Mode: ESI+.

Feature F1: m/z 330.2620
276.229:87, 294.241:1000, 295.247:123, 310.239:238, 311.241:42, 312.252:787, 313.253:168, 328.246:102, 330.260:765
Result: Likely formula C18H35NO4 ([M+H]+, ion C18H36NO4+). Estimated probability 0.93. tR 189 s.
Annotated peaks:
  330.260 C18H36NO4+ precursor
  312.252 C18H34NO3+ (H2O lost)
  294.241 C18H32NO2+ (2 H2O lost)

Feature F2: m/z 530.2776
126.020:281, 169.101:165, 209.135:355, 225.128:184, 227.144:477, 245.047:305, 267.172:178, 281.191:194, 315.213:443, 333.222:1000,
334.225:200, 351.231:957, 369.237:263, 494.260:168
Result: Likely formula C26H43NO8S ([M+H]+, ion C26H44NO8S+). Class: Steroids and steroid derivatives. Estimated probability 0.93. tR 217 s.
Annotated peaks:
  494.260 C26H40NO6S+ (2 H2O lost)
  267.172 C19H23O+
  245.047 C10H13O5S+
  227.144 C16H19O+
  225.128 C16H17O+
  209.135 C13H21S+
  169.101 C13H13+
  126.020 C2H8NO3S+
Candidates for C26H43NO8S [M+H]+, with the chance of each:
  CC(CCC(=O)NCCS(=O)(=O)O)C1CCC2C3C(O)C(O)C4CC(=O)CCC4(C)C3CC(O)C12C, p=0.16
  none of these, p=0.84

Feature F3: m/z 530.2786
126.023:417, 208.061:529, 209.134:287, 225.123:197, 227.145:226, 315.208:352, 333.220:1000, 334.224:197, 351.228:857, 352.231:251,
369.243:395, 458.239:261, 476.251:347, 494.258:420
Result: Likely formula C26H43NO8S ([M+H]+, ion C26H44NO8S+). Estimated probability 0.93. tR 224 s.
Annotated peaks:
  494.258 C26H40NO6S+ (2 H2O lost)
  458.239 C26H36NO4S+ (H8O4 lost)
  351.228 C24H31O2+
  333.220 C24H29O+
  315.208 C24H27+
  208.061 C10H10NO4+
  126.023 C2H8NO3S+
Candidates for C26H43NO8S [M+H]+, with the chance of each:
  CC(C=CC(=O)NCCS(=O)(=O)O)C1CCC2C3C(O)C(O)C4CC(O)CCC4(C)C3CC(O)C12C, p=0.10
  none of these, p=0.90

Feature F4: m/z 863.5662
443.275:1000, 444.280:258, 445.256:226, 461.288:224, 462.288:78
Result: Ion formula C50H80NaO10+; adduct and structure open. Estimated probability 0.92. tR 320 s.

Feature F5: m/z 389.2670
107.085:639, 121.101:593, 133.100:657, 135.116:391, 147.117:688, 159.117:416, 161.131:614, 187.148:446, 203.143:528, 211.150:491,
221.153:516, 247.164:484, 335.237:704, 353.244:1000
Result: Ion formula C24H37O4+; adduct and structure open. Class: Steroids and steroid derivatives. Estimated probability 0.99. tR 325 s.
Annotated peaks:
  353.244 C24H33O2+ (2 H2O lost)
  335.237 C24H31O+ (3 H2O lost)
  221.153 C14H21O2+
  203.143 C14H19O+
  187.148 C14H19+
  161.131 C12H17+
  159.117 C12H15+
  147.117 C11H15+
  135.116 C10H15+
  133.100 C10H13+
  121.101 C9H13+
  107.085 C8H11+

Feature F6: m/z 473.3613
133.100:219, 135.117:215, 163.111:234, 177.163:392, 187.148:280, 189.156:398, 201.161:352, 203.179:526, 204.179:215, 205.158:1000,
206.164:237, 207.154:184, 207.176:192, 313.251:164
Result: Ion formula C30H49O4+; adduct and structure open. Class: Prenol lipids. Estimated probability 1.00. tR 376 s.
Annotated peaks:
  313.251 C22H33O+
  207.176 C14H23O+
  205.158 C14H21O+
  203.179 C15H23+
  187.148 C14H19+
  177.163 C13H21+
  163.111 C11H15O+
  135.117 C10H15+
  133.100 C10H13+
Candidates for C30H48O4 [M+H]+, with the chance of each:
  Maslinic acid, CC1(C)CCC2(C(=O)O)CCC3(C)C(=CCC4C5(C)CC(O)C(O)C(C)(C)C5CCC43C)C2C1, p=0.10
  Corosolic acid, CC1CCC2(C(=O)O)CCC3(C)C(=CCC4C5(C)CC(O)C(O)C(C)(C)C5CCC43C)C2C1C, p=0.03
  none of these, p=0.87

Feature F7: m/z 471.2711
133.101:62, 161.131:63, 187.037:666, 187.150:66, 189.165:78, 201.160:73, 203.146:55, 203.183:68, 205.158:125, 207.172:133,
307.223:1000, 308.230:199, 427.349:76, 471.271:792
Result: Ion formula C26H40NaO6+; adduct and structure open. This ion alone may not settle the call. Estimated probability 0.94. tR 379 s.
Annotated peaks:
  471.271 C26H40NaO6+ precursor
  307.223 C17H32NaO3+
  207.172 C12H24NaO+
  187.037 C9H8NaO3+
  161.131 C12H17+
  133.101 C10H13+

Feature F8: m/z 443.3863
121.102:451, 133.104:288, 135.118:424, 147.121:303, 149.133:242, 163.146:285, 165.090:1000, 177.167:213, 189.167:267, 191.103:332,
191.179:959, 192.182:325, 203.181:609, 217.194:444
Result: Ion formula C30H51O2+; adduct and structure open. Class: Prenol lipids. Estimated probability 1.00. tR 450 s.
Annotated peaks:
  217.194 C16H25+
  191.179 C14H23+
  165.090 C10H13O2+
  163.146 C12H19+
  149.133 C11H17+
  135.118 C10H15+
  121.102 C9H13+

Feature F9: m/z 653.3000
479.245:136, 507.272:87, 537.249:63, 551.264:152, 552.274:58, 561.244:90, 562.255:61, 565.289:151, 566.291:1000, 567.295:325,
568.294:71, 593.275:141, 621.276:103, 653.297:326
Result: Likely formula C37H40N4O7 ([M+H]+, ion C37H41N4O7+). Class: Tetrapyrroles and derivatives. Estimated probability 0.93. tR 487 s.
Annotated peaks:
  653.297 C37H41N4O7+ precursor
  593.275 C35H37N4O5+ (C2H4O2 lost)
  566.291 C36H40NO5+ (CHN3O2 lost)
  561.244 C34H33N4O4+ (C3H8O3 lost)
  551.264 C33H35N4O4+
  537.249 C32H33N4O4+
Candidates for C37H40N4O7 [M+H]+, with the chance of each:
  C=Cc1c(C)c2cc3nc(c4c5nc(cc6[nH]c(cc1[nH]2)c(C)c6CC)C(C)=C5C(=O)OC4(OC)C(=O)OC)C(CCC(=O)OC)C3C, p=0.15
  C=Cc1c(C)c2cc3nc(c(C(=O)C(=O)OC)c4nc(cc5[nH]c(cc1[nH]2)c(C)c5CC)C(C)=C4C(=O)OC)C(CCC(=O)OC)C3C (in silico), p=0.05
  none of these, p=0.80

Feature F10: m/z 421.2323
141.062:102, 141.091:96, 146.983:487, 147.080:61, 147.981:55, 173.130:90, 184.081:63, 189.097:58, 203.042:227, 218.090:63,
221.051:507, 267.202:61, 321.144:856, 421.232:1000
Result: Likely formula C18H39O7P ([M+Na]+, ion C18H39NaO7P+). Class: Organic phosphoric acids and derivatives. Estimated probability 0.97. tR 494 s.
Annotated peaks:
  421.232 C18H39NaO7P+ precursor
  321.144 C12H27NaO6P+
  147.080 C10H11O+
  146.983 C4H4O4P+
  141.091 C8H13O2+
Candidates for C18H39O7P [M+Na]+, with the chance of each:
  Tri(butoxyethyl)phosphate, CCCCOCCOP(=O)(OCCOCCCC)OCCOCCCC, p=0.17
  none of these, p=0.83

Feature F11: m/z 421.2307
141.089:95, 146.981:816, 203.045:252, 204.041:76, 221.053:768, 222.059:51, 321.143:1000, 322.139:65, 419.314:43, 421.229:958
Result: Likely formula C18H39O7P ([M+Na]+, ion C18H39NaO7P+). Class: Organic phosphoric acids and derivatives. Estimated probability 0.99. tR 498 s.
Annotated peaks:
  421.229 C18H39NaO7P+ precursor
  321.143 C12H27NaO6P+
  221.053 C6H15NaO5P+
  146.981 C2H5NaO4P+
Candidates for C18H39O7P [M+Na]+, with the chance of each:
  Tri(butoxyethyl)phosphate, CCCCOCCOP(=O)(OCCOCCCC)OCCOCCCC, p=0.17
  none of these, p=0.83

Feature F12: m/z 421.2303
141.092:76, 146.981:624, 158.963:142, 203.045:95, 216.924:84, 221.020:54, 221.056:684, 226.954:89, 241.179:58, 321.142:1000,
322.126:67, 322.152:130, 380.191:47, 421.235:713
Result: Likely formula C18H39O7P ([M+Na]+, ion C18H39NaO7P+). Class: Organic phosphoric acids and derivatives. Estimated probability 0.97. tR 538 s.
Annotated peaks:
  421.235 C18H39NaO7P+ precursor
  321.142 C12H27NaO6P+
  241.179 C14H25O3+
  146.981 C2H5NaO4P+
  141.092 C8H13O2+
Candidates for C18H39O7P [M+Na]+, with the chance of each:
  Tri(butoxyethyl)phosphate, CCCCOCCOP(=O)(OCCOCCCC)OCCOCCCC, p=0.17
  none of these, p=0.83

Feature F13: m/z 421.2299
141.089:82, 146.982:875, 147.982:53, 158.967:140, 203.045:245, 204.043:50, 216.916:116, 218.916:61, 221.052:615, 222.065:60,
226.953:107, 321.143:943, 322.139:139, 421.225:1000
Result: Level 2: Tri(butoxyethyl)phosphate | C18H39O7P | [M+Na]+ | CCCCOCCOP(=O)(OCCOCCCC)OCCOCCCC. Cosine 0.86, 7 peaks. tR 572 s.
Annotated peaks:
  321.143 C12H27NaO6P+
  146.982 C2H5NaO4P+
  141.089 C6H14NaO2+

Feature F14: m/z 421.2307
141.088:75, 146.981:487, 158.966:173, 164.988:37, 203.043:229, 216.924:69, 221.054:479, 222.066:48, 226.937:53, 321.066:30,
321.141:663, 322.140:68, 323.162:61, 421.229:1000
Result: Likely formula C18H39O7P ([M+Na]+, ion C18H39NaO7P+). Class: Organic phosphoric acids and derivatives. Estimated probability 0.97. tR 602 s.
Annotated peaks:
  421.229 C18H39NaO7P+ precursor
  323.162 C14H28O6P+ (C4H11NaO lost)
  321.141 C12H27NaO6P+
  221.054 C6H15NaO5P+
  203.043 C6H13NaO4P+
  146.981 C2H5NaO4P+
  141.088 C6H14NaO2+
Candidates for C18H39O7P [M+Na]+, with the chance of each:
  Tri(butoxyethyl)phosphate, CCCCOCCOP(=O)(OCCOCCCC)OCCOCCCC, p=0.17
  none of these, p=0.83

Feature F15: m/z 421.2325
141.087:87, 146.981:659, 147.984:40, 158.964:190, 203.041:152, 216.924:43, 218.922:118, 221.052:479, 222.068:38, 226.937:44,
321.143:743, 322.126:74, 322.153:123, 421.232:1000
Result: Likely formula C18H39O7P ([M+Na]+, ion C18H39NaO7P+). Estimated probability 0.97. tR 603 s.
Annotated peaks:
  421.232 C18H39NaO7P+ precursor
  321.143 C12H27NaO6P+
  146.981 C2H5NaO4P+
  141.087 C6H14NaO2+
Candidates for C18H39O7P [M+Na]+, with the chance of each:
  Tri(butoxyethyl)phosphate, CCCCOCCOP(=O)(OCCOCCCC)OCCOCCCC, p=0.17
  none of these, p=0.83

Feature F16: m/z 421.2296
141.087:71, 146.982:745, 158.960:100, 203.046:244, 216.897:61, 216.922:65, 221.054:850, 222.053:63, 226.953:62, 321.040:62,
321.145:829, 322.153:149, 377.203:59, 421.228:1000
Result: Likely formula C18H39O7P ([M+Na]+, ion C18H39NaO7P+). Class: Organic phosphoric acids and derivatives. Estimated probability 0.97. tR 634 s.
Annotated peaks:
  421.228 C18H39NaO7P+ precursor
  377.203 C16H35NaO6P+ (C2H4O lost)
  321.145 C12H27NaO6P+
  221.054 C6H15NaO5P+
  141.087 C6H14NaO2+
Candidates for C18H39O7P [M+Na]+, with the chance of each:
  Tri(butoxyethyl)phosphate, CCCCOCCOP(=O)(OCCOCCCC)OCCOCCCC, p=0.17
  none of these, p=0.83

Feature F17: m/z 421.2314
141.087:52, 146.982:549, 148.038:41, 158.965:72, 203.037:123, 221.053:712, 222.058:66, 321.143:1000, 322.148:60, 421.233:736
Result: Likely formula C18H39O7P ([M+Na]+, ion C18H39NaO7P+). Class: Organic phosphoric acids and derivatives. Estimated probability 0.97. tR 697 s.
Annotated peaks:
  421.233 C18H39NaO7P+ precursor
  321.143 C12H27NaO6P+
  221.053 C6H15NaO5P+
  146.982 C2H5NaO4P+
  141.087 C6H14NaO2+
Candidates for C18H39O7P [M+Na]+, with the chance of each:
  Tri(butoxyethyl)phosphate, CCCCOCCOP(=O)(OCCOCCCC)OCCOCCCC, p=0.17
  none of these, p=0.83

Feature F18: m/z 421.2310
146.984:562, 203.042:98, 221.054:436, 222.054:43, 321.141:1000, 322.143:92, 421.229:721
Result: Likely formula C18H39O7P ([M+Na]+, ion C18H39NaO7P+). Class: Organic phosphoric acids and derivatives. Estimated probability 0.99. tR 698 s.
Annotated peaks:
  421.229 C18H39NaO7P+ precursor
  321.141 C12H27NaO6P+
  221.054 C6H15NaO5P+
  146.984 C4H4O4P+
Candidates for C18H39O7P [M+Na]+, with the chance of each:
  Tri(butoxyethyl)phosphate, CCCCOCCOP(=O)(OCCOCCCC)OCCOCCCC, p=0.17
  none of these, p=0.83

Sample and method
Source given for the study: animalia
Instrument: maXis
Preparation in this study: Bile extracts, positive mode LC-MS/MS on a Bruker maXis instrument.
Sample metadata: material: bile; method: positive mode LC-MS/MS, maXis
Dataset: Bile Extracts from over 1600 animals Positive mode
